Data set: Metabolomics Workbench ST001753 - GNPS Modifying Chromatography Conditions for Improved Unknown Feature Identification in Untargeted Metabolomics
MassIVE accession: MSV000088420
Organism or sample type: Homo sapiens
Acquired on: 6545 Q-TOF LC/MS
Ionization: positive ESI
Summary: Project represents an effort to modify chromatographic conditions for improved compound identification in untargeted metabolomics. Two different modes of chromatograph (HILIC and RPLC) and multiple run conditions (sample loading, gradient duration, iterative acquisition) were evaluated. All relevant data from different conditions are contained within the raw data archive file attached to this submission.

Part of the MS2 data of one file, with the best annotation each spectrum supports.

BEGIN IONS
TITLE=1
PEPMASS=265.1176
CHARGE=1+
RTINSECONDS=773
84.045 42 C4H6NO+
91.054 47 C7H7+ benzyl/tropylium
101.071 6 C4H9N2O+
129.065 8 C5H9N2O2+
130.050 100 C5H8NO3+ (*C(CCC(N)=O)C(=O)O)
136.075 12 C8H10NO+ (*NC(=O)Cc1ccccc1)
147.076 9 C5H11N2O3+ (*NC(CCC(N)=O)C(=O)O)
END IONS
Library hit: Phenylacetylglutamine; C13H16N2O4; [M+H]+; NC(=O)CCC(NC(=O)Cc1ccccc1)C(=O)O.

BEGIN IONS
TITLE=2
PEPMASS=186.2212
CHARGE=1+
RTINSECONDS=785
41.039 11 C3H5+
55.934 2
57.070 27 C4H9+
74.097 12 C4H12N+
79.055 7
84.083 7
86.095 2
97.030 3
130.158 49 C8H20N+ (loss of C4H8)
153.914 3
186.221 100 precursor
END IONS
Ion formula C12H28N+; adduct and structure open. Estimated probability 1.00.

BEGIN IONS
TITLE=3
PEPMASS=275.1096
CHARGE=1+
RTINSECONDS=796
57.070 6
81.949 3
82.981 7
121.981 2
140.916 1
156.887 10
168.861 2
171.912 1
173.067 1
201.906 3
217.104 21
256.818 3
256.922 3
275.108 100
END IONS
Not annotated.

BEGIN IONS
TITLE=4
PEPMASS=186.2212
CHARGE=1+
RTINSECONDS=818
41.039 28 C3H5+
52.940 3
57.070 65 C4H9+
70.065 6
74.097 24 C4H12N+
125.868 3
128.141 8
130.159 49 C8H20N+ (loss of C4H8)
159.873 5
186.221 100 precursor
END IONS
Ion formula C12H28N+; adduct and structure open. Class: Organonitrogen compounds. Estimated probability 1.00.

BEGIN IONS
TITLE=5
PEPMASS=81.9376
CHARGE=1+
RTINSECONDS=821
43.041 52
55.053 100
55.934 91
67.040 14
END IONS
Unknown.

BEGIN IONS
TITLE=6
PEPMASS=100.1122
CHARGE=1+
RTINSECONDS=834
41.039 8
43.054 5 C3H7+ (loss of C3H7N)
44.050 98 C2H6N+ (loss of C4H8)
55.055 100 C4H7+ (loss of C2H7N)
55.934 16
56.049 10 C3H6N+ (loss of C3H8)
56.942 7
58.029 17
70.065 10 C4H8N+ (loss of C2H6)
71.930 61
71.952 10
72.081 29 C4H10N+ (loss of C2H4)
72.937 73
100.112 27 precursor
END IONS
Ion C6H14N+, likely [M+H]+ of C6H13N; structure open. Estimated probability 0.97.
Candidates for C6H13N [M+H]+, with the chance of each: CC1CCCCN1, p=0.23; 4-Methylpiperidine, CC1CCNCC1, p=0.06; Hexamethyleneimine, C1CCCNCC1, p=0.05; Cyclohexylamine, NC1CCCCC1, p=0.05; other, p=0.61

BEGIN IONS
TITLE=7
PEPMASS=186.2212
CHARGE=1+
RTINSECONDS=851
41.040 9
55.054 10 C4H7+
56.964 5
57.070 48 C4H9+
68.983 5
74.097 27 C4H12N+
84.959 4
128.143 9 C8H18N+ (loss of C4H10)
130.159 62 C8H20N+ (loss of C4H8)
186.220 100 precursor
END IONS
Ion formula C12H28N+; adduct and structure open. Class: Organonitrogen compounds. Estimated probability 1.00.

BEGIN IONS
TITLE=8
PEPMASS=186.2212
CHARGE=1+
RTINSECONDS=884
41.039 12 C3H5+
57.071 21 C4H9+
70.981 3
74.097 21 C4H12N+
96.956 2
110.969 3
116.930 2
124.963 2
126.948 2
130.158 30 C8H20N+ (loss of C4H8)
186.221 100 precursor
END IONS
Ion formula C12H28N+; adduct and structure open. Class: Organonitrogen compounds. Estimated probability 1.00.
